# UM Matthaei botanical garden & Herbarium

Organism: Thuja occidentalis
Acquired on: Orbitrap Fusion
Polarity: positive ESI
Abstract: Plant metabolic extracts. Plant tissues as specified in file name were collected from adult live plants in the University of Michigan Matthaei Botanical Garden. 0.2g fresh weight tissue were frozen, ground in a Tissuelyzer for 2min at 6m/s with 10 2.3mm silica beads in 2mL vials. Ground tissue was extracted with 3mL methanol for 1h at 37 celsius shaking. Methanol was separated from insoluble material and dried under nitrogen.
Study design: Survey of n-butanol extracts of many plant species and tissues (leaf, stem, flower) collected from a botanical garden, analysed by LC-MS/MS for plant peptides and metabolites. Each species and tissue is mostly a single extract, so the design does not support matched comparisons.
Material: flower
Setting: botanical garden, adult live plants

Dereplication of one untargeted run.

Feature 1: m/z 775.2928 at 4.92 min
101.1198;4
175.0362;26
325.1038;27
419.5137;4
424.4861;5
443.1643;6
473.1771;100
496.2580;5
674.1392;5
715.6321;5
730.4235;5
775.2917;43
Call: No confident match or formula.

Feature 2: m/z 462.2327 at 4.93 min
57.0342;2 <C3H5O+>
69.0341;2 <C4H5O+>
73.0289;5 <C3H5O2+>
85.0288;19 <C4H5O2+>
91.0396;2
97.0287;11 <C5H5O2+>
105.0701;12 <C8H9+>
109.0280;1 <C6H5O2+>
115.0390;10 <C5H7O3+>
127.0387;9 <C6H7O3+>
132.0657;2
133.0494;14 <C5H9O4+>
133.1010;100 <C10H13+>
145.0493;16 <C6H9O4+>
145.1002;1
150.0755;4 <C5H12NO4+>
157.1011;2
163.0600;5 <C6H11O5+>
173.0961;2
175.1121;2 <C12H15O+>
199.0579;1
199.1107;2
229.1225;3 <C15H17O2+>
241.0695;2 <C11H13O6+>
259.0810;2 <C11H15O7+>
259.1318;1
295.1013;1 <C11H19O9+>
313.1636;2 <C16H25O6+>
Call: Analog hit: 2-(4-Methoxyphenyl)ethyl 6-O-alpha-L-arabinopyranosyl-beta-D-glucopyranoside | COc1ccc(CCOC2OC(COC3OCC(O)C(O)C3O)C(O)C(O)C2O)cc1 | [M+NH4]+ | delta -1.9793 | +CH2 -O. Formula C21H32O10, [M+NH4]+. The formula is firmer than the structure.

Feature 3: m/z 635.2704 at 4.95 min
138.0912;69 <C8H12NO+>
162.0542;11 <C9H8NO2+>
164.0701;4 <C9H10NO2+>
166.0850;7
181.0964;7 <C9H13N2O2+>
235.1050;5
261.0872;15
305.1126;45
307.1261;10
382.2120;9
398.1678;12
426.2012;44
444.2108;17
452.1787;23
454.1964;12
456.2114;34
470.1925;24
472.2053;14
480.1747;13
482.1909;50
498.1822;6
571.2507;5 <C30H34F3N4O4+ (loss of CH2O2 + H2O)>
587.2482;25 <C30H34F3N4O5+ (loss of CH4O2)>
589.2646;18 <C30H36F3N4O5+ (loss of CH2O2)>
605.2556;31 <C30H36F3N4O6+ (loss of CH2O)>
607.2739;10 <C30H38F3N4O6+ (loss of CO)>
617.2593;33 <C31H36F3N4O6+ (loss of H2O)>
635.2670;100 <C31H38F3N4O7+ precursor>
Call: Formula only (level 4): C31H37F3N4O7, [M+H]+.

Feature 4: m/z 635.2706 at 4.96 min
110.0965;4
120.0809;4 <C8H10N+>
138.0911;100 <C8H12NO+>
164.0703;4 <C9H10NO2+>
166.0862;7 <C9H12NO2+>
181.0965;11 <C9H13N2O2+>
191.0810;7 <C10H11N2O2+>
261.0863;21 <C13H13N2O4+>
305.1121;19 <C15H17N2O5+>
307.1285;8 <C15H19N2O5+>
398.1693;14 <C21H24N3O5+>
426.2012;16 <C23H28N3O5+>
444.2122;10 <C23H30N3O6+>
452.1803;13 <C24H26N3O6+>
454.1964;12 <C24H28N3O6+>
470.1913;30 <C24H28N3O7+>
472.2076;10 <C24H30N3O7+>
480.1756;17 <C25H26N3O7+>
498.1850;5 <C25H28N3O8+>
543.2569;6
571.2529;8
587.2458;6
589.2646;22 <C32H37N4O7+ (loss of CH2O2)>
599.2491;6 <C33H35N4O7+ (loss of 2 H2O)>
605.2598;7 <C32H37N4O8+ (loss of CH2O)>
607.2786;12 <C32H39N4O8+ (loss of CO)>
617.2592;37 <C33H37N4O8+ (loss of H2O)>
635.2681;26 <C33H39N4O9+ precursor>
Call: Likely formula C33H38N4O9 ([M+H]+, ion C33H39N4O9+). Class: Tetrapyrroles and derivatives.

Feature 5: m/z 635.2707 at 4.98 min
138.0911;100 <C8H12NO+>
152.1450;4
164.0697;7 <C9H10NO2+>
166.0859;14 <C9H12NO2+>
181.0968;8 <C9H13N2O2+>
191.0810;8 <C10H11N2O2+>
261.0869;19 <C13H13N2O4+>
272.0923;4
305.1130;8 <C15H17N2O5+>
307.1287;9 <C15H19N2O5+>
333.1082;4 <C16H17N2O6+>
342.4138;5
398.1689;9
426.2051;6
444.2131;5 <C23H30N3O6+>
452.1813;7 <C24H26N3O6+>
454.1944;7
470.1909;17 <C24H28N3O7+>
472.2083;6 <C24H30N3O7+>
480.1752;18 <C25H26N3O7+>
571.2529;6
588.8270;5
588.9689;5
589.2658;12 <C32H37N4O7+ (loss of CH2O2)>
594.2171;5
617.2594;10 <C33H37N4O8+ (loss of H2O)>
635.2687;9 <C33H39N4O9+ precursor>
Call: Likely formula C33H38N4O9 ([M+H]+, ion C33H39N4O9+). Class: Tetrapyrroles and derivatives.

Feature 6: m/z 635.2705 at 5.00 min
110.0966;6 <C7H12N+>
120.0809;7 <C8H10N+>
138.0910;100 <C8H12NO+>
164.0702;9 <C9H10NO2+>
166.0860;5 <C9H12NO2+>
181.0966;11 <C9H13N2O2+>
191.0809;7 <C10H11N2O2+>
261.0869;13 <C13H13N2O4+>
305.1130;5 <C15H17N2O5+>
307.1279;6 <C15H19N2O5+>
334.6676;5
334.7063;7
398.1707;9 <C21H24N3O5+>
426.2001;5
444.2108;7
452.1812;13 <C24H26N3O6+>
454.1958;11 <C24H28N3O6+>
468.1742;6 <C24H26N3O7+>
470.1913;33 <C24H28N3O7+>
472.2071;10 <C24H30N3O7+>
480.1763;12 <C25H26N3O7+>
498.1853;6 <C25H28N3O8+>
571.2543;8 <C32H35N4O6+ (loss of CH2O2 + H2O)>
589.2642;23 <C32H37N4O7+ (loss of CH2O2)>
605.2535;5
607.2733;12 <C32H39N4O8+ (loss of CO)>
617.2581;28 <C33H37N4O8+ (loss of H2O)>
635.2711;41 <C33H39N4O9+ precursor>
Call: Likely formula C33H38N4O9 ([M+H]+, ion C33H39N4O9+). Class: Tetrapyrroles and derivatives.

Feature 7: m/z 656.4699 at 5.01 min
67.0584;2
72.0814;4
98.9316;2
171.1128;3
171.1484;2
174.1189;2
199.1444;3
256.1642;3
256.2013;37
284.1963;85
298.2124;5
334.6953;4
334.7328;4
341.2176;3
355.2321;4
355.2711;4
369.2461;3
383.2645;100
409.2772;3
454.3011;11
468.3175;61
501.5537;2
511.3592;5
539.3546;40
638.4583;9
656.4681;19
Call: Unassigned.

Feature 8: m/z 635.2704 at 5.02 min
88.8783;3
110.0964;3
120.0811;4 <C8H10N+>
138.0912;100 <C8H12NO+>
164.0704;7 <C9H10NO2+>
166.0864;6 <C9H12NO2+>
181.0974;11 <C9H13N2O2+>
191.0809;5 <C10H11N2O2+>
261.0868;11 <C13H13N2O4+>
305.1117;7 <C15H17N2O5+>
307.1275;8 <C15H19N2O5+>
333.1073;4
398.1701;10 <C21H24N3O5+>
426.2015;8 <C23H28N3O5+>
444.2159;6 <C28H30NO4+>
450.1646;4 <C24H24N3O6+>
452.1833;15
454.1949;14 <C21H30N2O9+•>
470.1913;35 <C24H28N3O7+>
472.2059;13 <C24H30N3O7+>
480.1781;16
482.1887;5
498.1841;4
543.2581;4
571.2563;7 <C32H35N4O6+ (loss of CH2O2 + H2O)>
589.2644;22 <C32H37N4O7+ (loss of CH2O2)>
607.2751;18 <C32H39N4O8+ (loss of CO)>
617.2576;33 <C33H37N4O8+ (loss of H2O)>
Call: Likely formula C33H38N4O9 ([M+H]+, ion C33H39N4O9+). Class: Tetrapyrroles and derivatives.

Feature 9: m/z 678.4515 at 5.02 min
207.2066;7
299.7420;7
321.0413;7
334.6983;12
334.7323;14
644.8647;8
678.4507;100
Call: Unassigned.

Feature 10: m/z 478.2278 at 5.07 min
55.0186;1
57.0342;3
61.0291;1
69.0341;3
73.0290;9 <C3H5O2+>
85.0288;16 <C4H5O2+>
91.0394;1
97.0287;15 <C5H5O2+>
103.0393;1
109.0285;1
115.0391;14 <C5H7O3+>
127.0389;10 <C6H7O3+>
133.0494;26 <C5H9O4+>
145.0493;19 <C6H9O4+>
149.0958;9 <C10H13O+>
150.0760;2
162.0760;1
163.0597;5 <C6H11O5+>
167.1064;100 <C10H15O2+>
223.0594;2
241.0702;3
259.0807;3
281.1385;3
311.1486;3
329.1589;2
Call: Likely formula C21H32O11 ([M+NH4]+, ion C21H36NO11+).
Possible structures for C21H32O11 [M+NH4]+ (probability): C=C(C)C1CC=C(C(=O)OC2OC(COC3OCC(O)C(O)C3O)C(O)C(O)C2O)CC1: 5%; CC1(C)C2CC=C(C(=O)OC3OC(COC4OCC(O)C(O)C4O)C(O)C(O)C3O)C1C2: 5%; something else: 90%

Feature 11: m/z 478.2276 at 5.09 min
55.0186;2
57.0342;4 <C3H5O+>
61.0290;2
69.0341;4
73.0290;18 <C3H5O2+>
85.0288;15 <C4H5O2+>
97.0286;20 <C5H5O2+>
115.0391;22 <C5H7O3+>
121.1016;2
127.0389;11 <C6H7O3+>
133.0493;23 <C5H9O4+>
144.0655;2
145.0494;16 <C6H9O4+>
149.0961;9 <C10H13O+>
163.0597;5 <C6H11O5+>
167.1065;100 <C10H15O2+>
180.0866;2
223.0594;3
241.0700;3
259.0808;3
263.1287;2
281.1374;3
295.1008;2
311.1482;4
329.1590;2
Call: Likely formula C21H32O11 ([M+NH4]+, ion C21H36NO11+).
Possible structures for C21H32O11 [M+NH4]+ (probability): C=C(C)C1CC=C(C(=O)OC2OC(COC3OCC(O)C(O)C3O)C(O)C(O)C2O)CC1: 5%; CC1(C)C2CC=C(C(=O)OC3OC(COC4OCC(O)C(O)C4O)C(O)C(O)C3O)C1C2: 5%; something else: 90%

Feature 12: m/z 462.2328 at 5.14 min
55.0186;5 <C3H3O+>
57.0342;14 <C3H5O+>
61.0291;6 <C2H5O2+>
69.0341;10 <C4H5O+>
73.0290;35 <C3H5O2+>
85.0288;61 <C4H5O2+>
87.0443;3
91.0394;5 <C3H7O3+>
97.0287;46 <C5H5O2+>
103.0392;5 <C4H7O3+>
109.0285;5 <C6H5O2+>
109.0650;28 <C7H9O+>
115.0391;52 <C5H7O3+>
127.0389;32 <C6H7O3+>
132.0657;8
133.0494;81 <C5H9O4+>
133.1011;40 <C10H13+>
145.0494;50 <C6H9O4+>
150.0760;15 <C5H12NO4+>
151.1116;100 <C10H15O+>
163.0598;13 <C6H11O5+>
175.1115;2
180.0860;6 <C6H14NO5+>
193.0493;3
223.0592;5 <C11H11O5+>
241.0708;11 <C11H13O6+>
259.0814;6 <C11H15O7+>
277.0925;2
Call: Likely formula C21H32O10 ([M+NH4]+, ion C21H36NO10+).
Possible structures for C21H32O10 [M+NH4]+ (probability): Cc1ccc(C(C)C)cc1OC1OC(COC2OCC(O)C(O)C2O)C(O)C(O)C1O (in silico): 5%; Cc1ccc(C(C)C)c(OC2OC(COC3OCC(O)C(O)C3O)C(O)C(O)C2O)c1 (in silico): 5%; something else: 90%
